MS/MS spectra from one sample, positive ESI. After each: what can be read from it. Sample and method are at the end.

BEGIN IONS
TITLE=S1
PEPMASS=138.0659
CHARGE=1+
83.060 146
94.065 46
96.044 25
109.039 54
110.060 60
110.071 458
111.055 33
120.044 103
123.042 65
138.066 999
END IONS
Ion formula C6H8N3O+; adduct and structure open. Confidence 1.00. Retention time: 1.6 min.
Peaks: 138.066 = C6H8N3O+ (precursor) | 123.042 = C5H5N3O+• | 111.055 = C5H7N2O+ (loss of HCN) | 110.071 = C5H8N3+ (loss of CO) | 109.039 = C5H5N2O+ (loss of CH3N) | 96.044 = C5H6NO+ (loss of CH2N2) | 83.060 = C4H7N2+ (loss of C2HNO)

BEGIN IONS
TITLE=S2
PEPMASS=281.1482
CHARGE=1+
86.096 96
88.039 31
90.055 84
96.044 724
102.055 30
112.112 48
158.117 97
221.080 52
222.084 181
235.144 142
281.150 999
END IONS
Likely formula C14H20N2O4 ([M+H]+, ion C14H21N2O4+). Likely class: Carboxylic acids and derivatives. Confidence 0.96. Retention time: 1.8 min.
Ranked candidates for C14H20N2O4 [M+H]+: 4-methyl-2-(2-pyridin-3-yloxypropanoylamino)pentanoic acid, CC(C)CC(NC(=O)C(C)Oc1cccnc1)C(=O)O (0.42) | 3-methyl-2-(2-pyridin-3-yloxypropanoylamino)pentanoic acid, CCC(C)C(NC(=O)C(C)Oc1cccnc1)C(=O)O (0.31) | other (0.27)
Peaks: 281.150 = C14H21N2O4+ (precursor) | 235.144 = C13H19N2O2+ (loss of CH2O2) | 221.080 = C12H13O4+ (loss of C2H8N2) | 158.117 = C8H16NO2+ | 112.112 = C7H14N+ | 102.055 = C4H8NO2+ | 96.044 = C5H6NO+ | 90.055 = C3H8NO2+ | 88.039 = C3H6NO2+ | 86.096 = C5H12N+

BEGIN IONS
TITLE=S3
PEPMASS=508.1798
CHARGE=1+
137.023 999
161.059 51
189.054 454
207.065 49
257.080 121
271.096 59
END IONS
Best formula C24H26O11 as [M+NH4]+; not identified further. Retention time: 2.0 min.
Peaks: 271.096 = C16H15O4+ | 257.080 = C15H13O4+ | 207.065 = C11H11O4+ | 189.054 = C11H9O3+ | 161.059 = C10H9O2+ | 137.023 = C7H5O3+

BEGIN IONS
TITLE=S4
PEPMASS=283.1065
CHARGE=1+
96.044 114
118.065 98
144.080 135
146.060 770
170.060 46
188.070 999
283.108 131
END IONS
Ion formula C16H15N2O3+; adduct and structure open. Confidence 0.94. Retention time: 1.8 min.
Ranked candidates for C16H15N2O3 [M]+: O=C(O)C(Cc1c[nH]c2ccccc12)[n+]1cccc(O)c1 (in silico) (0.23) | other (0.77)
Peaks: 283.108 = C16H15N2O3+ (precursor) | 188.070 = C11H10NO2+ (loss of C5H5NO) | 170.060 = C11H8NO+ | 146.060 = C9H8NO+ | 144.080 = C10H10N+ | 118.065 = C8H8N+ | 96.044 = C5H6NO+

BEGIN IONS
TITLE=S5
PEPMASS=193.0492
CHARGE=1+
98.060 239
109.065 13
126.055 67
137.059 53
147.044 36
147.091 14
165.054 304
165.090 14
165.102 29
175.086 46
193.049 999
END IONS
Ion formula C10H9O4+; adduct and structure open. Confidence 0.98. Retention time: 1.9 min.
Peaks: 193.049 = C10H9O4+ (precursor) | 165.054 = C9H9O3+ (loss of CO) | 147.044 = C9H7O2+ (loss of CH2O2) | 137.059 = C8H9O2+ (loss of C2O2) | 109.065 = C7H9O+ (loss of C3O3)

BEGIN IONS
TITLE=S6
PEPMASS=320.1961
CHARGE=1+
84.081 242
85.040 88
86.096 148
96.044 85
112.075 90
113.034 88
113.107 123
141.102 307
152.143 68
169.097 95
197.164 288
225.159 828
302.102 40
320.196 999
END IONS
Ion formula C17H26N3O3+; adduct and structure open. Confidence 0.95. Retention time: 1.6 min.
Peaks: 320.196 = C17H26N3O3+ (precursor) | 225.159 = C12H21N2O2+ (loss of C5H5NO) | 197.164 = C11H21N2O+ | 169.097 = C8H13N2O2+ | 152.143 = C10H18N+ | 141.102 = C7H13N2O+ | 113.107 = C6H13N2+ | 113.034 = C4H5N2O2+ | 112.075 = C6H10NO+ | 96.044 = C5H6NO+ | 86.096 = C5H12N+ | 85.040 = C3H5N2O+ | 84.081 = C5H10N+

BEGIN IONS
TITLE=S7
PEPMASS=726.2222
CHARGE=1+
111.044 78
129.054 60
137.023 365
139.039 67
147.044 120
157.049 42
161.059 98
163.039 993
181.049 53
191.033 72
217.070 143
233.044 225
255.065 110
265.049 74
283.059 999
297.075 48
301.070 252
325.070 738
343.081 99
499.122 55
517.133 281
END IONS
Tentative composition C32H40NO18+. Confidence 0.62. Retention time: 1.7 min.
Peaks: 517.133 = C25H25O12+ | 499.122 = C25H23O11+ | 343.081 = C18H15O7+ | 325.070 = C18H13O6+ | 301.070 = C16H13O6+ | 297.075 = C17H13O5+ | 283.059 = C16H11O5+ | 265.049 = C16H9O4+ | 255.065 = C15H11O4+ | 233.044 = C12H9O5+ | 217.070 = C9H13O6+ | 191.033 = C10H7O4+ | 181.049 = C9H9O4+ | 163.039 = C9H7O3+ | 161.059 = C10H9O2+ | 157.049 = C7H9O4+ | 147.044 = C9H7O2+ | 139.039 = C7H7O3+ | 137.023 = C7H5O3+ | 129.054 = C6H9O3+ | 111.044 = C6H7O2+

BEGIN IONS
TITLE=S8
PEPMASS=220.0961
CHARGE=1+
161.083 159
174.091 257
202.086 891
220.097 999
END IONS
Ion formula C12H14NO3+; adduct and structure open. Confidence 1.00. Retention time: 1.6 min.
Peaks: 220.097 = C12H14NO3+ (precursor) | 202.086 = C12H12NO2+ (loss of H2O) | 174.091 = C11H12NO+ (loss of CH2O2) | 161.083 = C10H11NO+•

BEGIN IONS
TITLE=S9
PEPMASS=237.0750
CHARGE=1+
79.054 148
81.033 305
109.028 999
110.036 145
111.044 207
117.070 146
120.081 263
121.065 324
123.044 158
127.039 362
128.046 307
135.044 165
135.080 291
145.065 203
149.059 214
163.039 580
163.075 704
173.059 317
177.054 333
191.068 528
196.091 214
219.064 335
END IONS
Formula only (level 4): C12H12O5, [M+H]+. Retention time: 1.6 min.
Peaks: 219.064 = C12H11O4+ (loss of H2O) | 177.054 = C10H9O3+ (loss of C2H4O2) | 173.059 = C11H9O2+ (loss of CH2O2 + H2O) | 163.075 = C10H11O2+ (loss of C2H2O3) | 163.039 = C9H7O3+ (loss of C3H6O2) | 149.059 = C9H9O2+ (loss of C3H4O3) | 145.065 = C10H9O+ (loss of C2H4O4) | 135.080 = C9H11O+ | 135.044 = C8H7O2+ | 127.039 = C6H7O3+ | 123.044 = C7H7O2+ | 121.065 = C8H9O+ | 117.070 = C9H9+ | 111.044 = C6H7O2+ | 110.036 = C6H6O2+• | 109.028 = C6H5O2+ | 81.033 = C5H5O+ | 79.054 = C6H7+

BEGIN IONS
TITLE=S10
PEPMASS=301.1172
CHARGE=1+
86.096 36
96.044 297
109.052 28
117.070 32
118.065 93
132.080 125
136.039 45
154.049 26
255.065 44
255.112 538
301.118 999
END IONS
Likely formula C16H17N2O4 ([M]+, ion C16H17N2O4+). Confidence 0.89. Retention time: 1.7 min.
Ranked candidates for C16H17N2O4 [M]+: O=C(C[n+]1cccc(O)c1)NC(Cc1ccccc1)C(=O)O (in silico) (0.20) | other (0.80)
Peaks: 301.118 = C16H17N2O4+ (precursor) | 255.112 = C15H15N2O2+ (loss of CH2O2) | 255.065 = C15H11O4+ (loss of CH6N2) | 154.049 = C7H8NO3+ | 136.039 = C7H6NO2+ | 132.080 = C9H10N+ | 118.065 = C8H8N+ | 117.070 = C9H9+ | 96.044 = C5H6NO+

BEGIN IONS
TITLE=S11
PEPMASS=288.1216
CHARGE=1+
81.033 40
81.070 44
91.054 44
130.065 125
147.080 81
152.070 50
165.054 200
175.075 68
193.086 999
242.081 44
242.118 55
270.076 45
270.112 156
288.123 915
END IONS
Level 4: C16H17NO4 | [M+H]+. Retention time: 1.8 min.
Peaks: 288.123 = C16H18NO4+ (precursor) | 270.112 = C16H16NO3+ (loss of H2O) | 242.118 = C15H16NO2+ (loss of CH2O2) | 242.081 = C14H12NO3+ (loss of C2H6O) | 193.086 = C11H13O3+ (loss of C5H5NO) | 175.075 = C11H11O2+ | 165.054 = C9H9O3+ | 152.070 = C8H10NO2+ | 147.080 = C10H11O+ | 130.065 = C9H8N+ | 91.054 = C7H7+ | 81.070 = C6H9+ | 81.033 = C5H5O+

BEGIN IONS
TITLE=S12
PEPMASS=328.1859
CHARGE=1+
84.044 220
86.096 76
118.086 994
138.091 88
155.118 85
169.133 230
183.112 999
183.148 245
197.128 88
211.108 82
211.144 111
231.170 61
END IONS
Likely formula C15H25N3O5 ([M+H]+, ion C15H26N3O5+). Confidence 0.88. Retention time: 1.9 min.
Ranked candidates: CC(C)C(NC(=O)C(NC(=O)C1CCC(=O)N1)C(C)C)C(=O)O as [M+H]+ (in silico) (0.19) | Glu-Val-Val, CC(C)C(NC(=O)C(NC(=O)C(N)CCC(=O)O)C(C)C)C(=O)O as [M+H-H2O]+ (0.03) | other (0.78)
Peaks: 231.170 = C11H23N2O3+ (loss of C4H3NO2) | 211.144 = C11H19N2O2+ | 211.108 = C10H15N2O3+ | 197.128 = C10H17N2O2+ | 183.148 = C10H19N2O+ | 183.112 = C9H15N2O2+ | 169.133 = C9H17N2O+ | 155.118 = C8H15N2O+ | 138.091 = C8H12NO+ | 118.086 = C5H12NO2+ | 86.096 = C5H12N+ | 84.044 = C4H6NO+

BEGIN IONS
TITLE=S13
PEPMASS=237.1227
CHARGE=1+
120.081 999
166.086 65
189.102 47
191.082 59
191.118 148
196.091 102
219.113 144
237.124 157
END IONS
Likely formula C12H16N2O3 ([M+H]+, ion C12H17N2O3+). Likely class: Carboxylic acids and derivatives. Confidence 0.93. Retention time: 1.5 min.
Ranked candidates for C12H16N2O3 [M+H]+: 2-(ethylcarbamoylamino)-3-phenylpropanoic acid, CCNC(=O)NC(Cc1ccccc1)C(=O)O (0.14) | Ala-phe, CC(N)C(=O)NC(Cc1ccccc1)C(=O)O (0.11) | beta-Ala-Phe, NCCC(=O)NC(Cc1ccccc1)C(=O)O (0.05) | other (0.70)
Peaks: 237.124 = C12H17N2O3+ (precursor) | 219.113 = C12H15N2O2+ (loss of H2O) | 191.118 = C11H15N2O+ (loss of CH2O2) | 191.082 = C10H11N2O2+ (loss of C2H6O) | 189.102 = C11H13N2O+ (loss of CH4O2) | 166.086 = C9H12NO2+ (loss of C3H5NO) | 120.081 = C8H10N+

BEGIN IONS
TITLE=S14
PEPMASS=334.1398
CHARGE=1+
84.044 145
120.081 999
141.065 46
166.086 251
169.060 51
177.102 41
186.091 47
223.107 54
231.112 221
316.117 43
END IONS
Ion formula C16H20N3O5+; adduct and structure open. Confidence 0.99. Retention time: 1.9 min.
Peaks: 231.112 = C13H15N2O2+ | 223.107 = C11H15N2O3+ | 186.091 = C12H12NO+ | 177.102 = C10H13N2O+ | 169.060 = C7H9N2O3+ | 166.086 = C9H12NO2+ | 141.065 = C6H9N2O2+ | 120.081 = C8H10N+ | 84.044 = C4H6NO+

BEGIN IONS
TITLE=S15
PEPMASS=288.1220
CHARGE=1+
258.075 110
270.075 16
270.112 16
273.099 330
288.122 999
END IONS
Likely formula C16H17NO4 ([M+H]+, ion C16H18NO4+). Confidence 0.87. Retention time: 1.3 min.
Peaks: 288.122 = C16H18NO4+ (precursor) | 273.099 = C15H15NO4+• | 270.112 = C16H16NO3+ (loss of H2O) | 258.075 = C14H12NO4+ (loss of C2H6)

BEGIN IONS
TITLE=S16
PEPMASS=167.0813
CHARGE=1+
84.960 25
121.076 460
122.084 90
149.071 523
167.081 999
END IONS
Likely formula C8H10N2O2 ([M+H]+, ion C8H11N2O2+). Confidence 0.95. Retention time: 1.3 min.
Peaks: 167.081 = C8H11N2O2+ (precursor) | 149.071 = C8H9N2O+ (loss of H2O) | 122.084 = C7H10N2+• | 121.076 = C7H9N2+ (loss of CH2O2)

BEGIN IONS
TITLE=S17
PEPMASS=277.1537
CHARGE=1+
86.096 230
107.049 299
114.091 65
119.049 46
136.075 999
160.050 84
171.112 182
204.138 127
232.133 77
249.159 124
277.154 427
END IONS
C15H20N2O3, seen as [M+H]+. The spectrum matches Cyclo(Tyr-Leu), CC(C)CC1NC(=O)C(Cc2ccc(O)cc2)NC1=O (MSI level 2). Stereochemistry is not determined. Belongs to Organic acids and derivatives / Carboxylic acids and derivatives. Retention time: 1.9 min.
Peaks: 277.154 = C15H21N2O3+ (precursor) | 249.159 = C14H21N2O2+ (loss of CO) | 232.133 = C14H18NO2+ (loss of CH3NO) | 204.138 = C13H18NO+ (loss of C2H3NO2) | 171.112 = C8H15N2O2+ | 136.075 = C8H10NO+ | 119.049 = C8H7O+ | 114.091 = C6H12NO+ | 107.049 = C7H7O+ | 86.096 = C5H12N+

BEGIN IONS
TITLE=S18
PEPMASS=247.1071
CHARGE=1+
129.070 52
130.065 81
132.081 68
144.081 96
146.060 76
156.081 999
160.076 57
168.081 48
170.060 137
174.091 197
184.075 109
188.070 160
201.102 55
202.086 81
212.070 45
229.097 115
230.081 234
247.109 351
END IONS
Likely formula C13H14N2O3 ([M+H]+, ion C13H15N2O3+). Confidence 0.94. Retention time: 1.4 min.
Ranked candidates for C13H14N2O3 [M+H]+: O=C(O)C1Cc2c([nH]c3ccccc23)C(CO)N1 (0.43) | 2-amino-5-(1H-indol-3-yl)-4-oxopentanoic acid, NC(CC(=O)Cc1c[nH]c2ccccc12)C(=O)O (0.04) | other (0.53)
Peaks: 247.109 = C13H15N2O3+ (precursor) | 230.081 = C13H12NO3+ (loss of NH3) | 229.097 = C13H13N2O2+ (loss of H2O) | 212.070 = C13H10NO2+ (loss of H2O + NH3) | 202.086 = C12H12NO2+ (loss of CH3NO) | 201.102 = C12H13N2O+ (loss of CH2O2) | 188.070 = C11H10NO2+ (loss of C2H5NO) | 184.075 = C12H10NO+ (loss of CH5NO2) | 174.091 = C11H12NO+ (loss of C2H3NO2) | 170.060 = C11H8NO+ (loss of C2H7NO2) | 168.081 = C12H10N+ (loss of CH5NO3) | 160.076 = C10H10NO+ (loss of C3H5NO2) | 156.081 = C11H10N+ (loss of C2H5NO3) | 146.060 = C9H8NO+ | 144.081 = C10H10N+ | 132.081 = C9H10N+ | 130.065 = C9H8N+ | 129.070 = C10H9+

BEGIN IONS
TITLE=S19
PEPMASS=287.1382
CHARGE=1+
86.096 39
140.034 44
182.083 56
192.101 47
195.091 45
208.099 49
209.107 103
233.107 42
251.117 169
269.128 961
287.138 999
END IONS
Likely formula C16H18N2O3 ([M+H]+, ion C16H19N2O3+). Likely class: Harmala alkaloids. Confidence 0.95. Retention time: 1.9 min.
Ranked candidates for C16H18N2O3 [M+H]+: 5-(9H-pyrido[3,4-b]indol-1-yl)pentane-1,2,5-triol, OCC(O)CCC(O)c1nccc2c1[nH]c1ccccc12 (in silico) (0.07) | CC(C(O)CO)C(O)c1nccc2c1[nH]c1ccccc12 (in silico) (0.05) | OCC(O)C(O)CCc1nccc2c1[nH]c1ccccc12 (in silico) (0.03) | other (0.85)
Peaks: 287.138 = C16H19N2O3+ (precursor) | 269.128 = C16H17N2O2+ (loss of H2O) | 251.117 = C16H15N2O+ (loss of 2 H2O) | 233.107 = C16H13N2+ (loss of 3 H2O) | 209.107 = C14H13N2+ (loss of C2H6O3) | 195.091 = C13H11N2+ (loss of C3H8O3) | 192.101 = C11H14NO2+ (loss of C5H5NO) | 140.034 = C6H6NO3+ | 86.096 = C5H12N+

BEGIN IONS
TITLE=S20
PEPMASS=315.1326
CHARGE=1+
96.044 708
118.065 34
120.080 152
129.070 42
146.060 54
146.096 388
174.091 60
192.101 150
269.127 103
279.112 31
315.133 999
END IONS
Ion formula C17H19N2O4+; adduct and structure open. Likely class: Carboxylic acids and derivatives. Confidence 0.98. Retention time: 2.0 min.
Ranked candidates for C17H19N2O4 [M]+: CC(C(=O)NC(Cc1ccccc1)C(=O)O)[n+]1cccc(O)c1 (in silico) (0.22) | other (0.78)
Peaks: 315.133 = C17H19N2O4+ (precursor) | 279.112 = C17H15N2O2+ (loss of 2 H2O) | 269.127 = C16H17N2O2+ (loss of CH2O2) | 192.101 = C11H14NO2+ | 174.091 = C11H12NO+ | 146.096 = C10H12N+ | 146.060 = C9H8NO+ | 129.070 = C10H9+ | 120.080 = C8H10N+ | 118.065 = C8H8N+ | 96.044 = C5H6NO+

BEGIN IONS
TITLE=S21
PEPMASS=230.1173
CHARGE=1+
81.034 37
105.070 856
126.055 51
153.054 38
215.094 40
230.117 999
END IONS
Tentative composition C14H16NO2+. Confidence 0.50. Retention time: 1.8 min.
Peaks: 230.117 = C14H16NO2+ (precursor) | 126.055 = C6H8NO2+ | 105.070 = C8H9+ | 81.034 = C5H5O+

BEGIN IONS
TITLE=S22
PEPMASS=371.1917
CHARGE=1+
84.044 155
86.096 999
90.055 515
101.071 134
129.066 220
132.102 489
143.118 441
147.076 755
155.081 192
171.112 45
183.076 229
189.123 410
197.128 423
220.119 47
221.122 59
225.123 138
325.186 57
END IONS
Tentative composition C16H27N4O6+. Confidence 0.80. Retention time: 1.9 min.
Peaks: 325.186 = C15H25N4O4+ (loss of CH2O2) | 225.123 = C11H17N2O3+ | 197.128 = C10H17N2O2+ | 189.123 = C8H17N2O3+ | 183.076 = C8H11N2O3+ | 171.112 = C8H15N2O2+ | 155.081 = C7H11N2O2+ | 147.076 = C5H11N2O3+ | 143.118 = C7H15N2O+ | 132.102 = C6H14NO2+ | 129.066 = C5H9N2O2+ | 101.071 = C4H9N2O+ | 90.055 = C3H8NO2+ | 86.096 = C5H12N+ | 84.044 = C4H6NO+

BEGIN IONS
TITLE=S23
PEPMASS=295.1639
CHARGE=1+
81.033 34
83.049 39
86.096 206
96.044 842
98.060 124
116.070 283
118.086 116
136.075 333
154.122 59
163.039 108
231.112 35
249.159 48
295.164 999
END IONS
Ion C15H23N2O4+; neutral C15H22N2O4, RDBE 6; structure open. Retention time: 1.6 min.
Peaks: 295.164 = C15H23N2O4+ (precursor) | 249.159 = C14H21N2O2+ (loss of CH2O2) | 231.112 = C13H15N2O2+ (loss of C2H8O2) | 163.039 = C9H7O3+ | 154.122 = C9H16NO+ | 136.075 = C8H10NO+ | 118.086 = C5H12NO2+ | 116.070 = C5H10NO2+ | 98.060 = C5H8NO+ | 96.044 = C5H6NO+ | 86.096 = C5H12N+ | 83.049 = C5H7O+ | 81.033 = C5H5O+

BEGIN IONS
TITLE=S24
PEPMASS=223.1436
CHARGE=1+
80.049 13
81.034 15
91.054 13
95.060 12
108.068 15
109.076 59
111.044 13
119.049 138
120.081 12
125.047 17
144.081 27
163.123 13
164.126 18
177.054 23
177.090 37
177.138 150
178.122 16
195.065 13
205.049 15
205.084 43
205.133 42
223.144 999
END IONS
Ion formula C12H19N2O2+; adduct and structure open. Confidence 0.97. Retention time: 2.0 min.
Peaks: 223.144 = C12H19N2O2+ (precursor) | 205.133 = C12H17N2O+ (loss of H2O) | 178.122 = C11H16NO+ (loss of CH3NO) | 177.138 = C11H17N2+ (loss of CH2O2) | 177.090 = C11H13O2+ (loss of CH6N2) | 163.123 = C10H15N2+ (loss of C2H4O2) | 144.081 = C10H10N+ (loss of C2H9NO2) | 125.047 = C6H7NO2+• | 120.081 = C8H10N+ | 119.049 = C8H7O+ | 111.044 = C6H7O2+ | 109.076 = C6H9N2+ | 108.068 = C6H8N2+• | 95.060 = C5H7N2+ | 91.054 = C7H7+ | 81.034 = C5H5O+ | 80.049 = C5H6N+

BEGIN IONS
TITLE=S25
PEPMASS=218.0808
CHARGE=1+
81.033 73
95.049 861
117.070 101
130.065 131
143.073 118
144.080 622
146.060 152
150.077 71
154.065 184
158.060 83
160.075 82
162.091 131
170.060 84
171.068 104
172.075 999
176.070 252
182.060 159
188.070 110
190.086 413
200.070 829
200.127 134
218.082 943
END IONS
Ion formula C12H12NO3+; adduct and structure open. Confidence 0.99. Retention time: 2.0 min.
Ranked candidates for C12H13NO4 [M+H-H2O]+: O=Cc1ccc(CO)n1Cc1ccc(CO)o1 (0.30) | other (0.70)
Peaks: 218.082 = C12H12NO3+ (precursor) | 200.070 = C12H10NO2+ (loss of H2O) | 190.086 = C11H12NO2+ (loss of CO) | 188.070 = C11H10NO2+ (loss of CH2O) | 182.060 = C12H8NO+ (loss of 2 H2O) | 176.070 = C10H10NO2+ (loss of C2H2O) | 172.075 = C11H10NO+ (loss of CH2O2) | 171.068 = C11H9NO+• | 170.060 = C11H8NO+ (loss of CH4O2) | 162.091 = C10H12NO+ (loss of C2O2) | 160.075 = C10H10NO+ (loss of C2H2O2) | 158.060 = C10H8NO+ (loss of C2H4O2) | 154.065 = C11H8N+ (loss of CH2O2 + H2O) | 146.060 = C9H8NO+ (loss of C3H4O2) | 144.080 = C10H10N+ (loss of C2H2O3) | 143.073 = C10H9N+• | 130.065 = C9H8N+ (loss of C3H4O3) | 117.070 = C9H9+ | 95.049 = C6H7O+ | 81.033 = C5H5O+

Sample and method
MS platform: Q Exactive
Extract: methanol-water (1:1)
Material: coffee stain extract
Run type: standard
Method: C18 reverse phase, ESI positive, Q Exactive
Title: phase2 1000 teeth
Tags: Teeth, Stains
MassIVE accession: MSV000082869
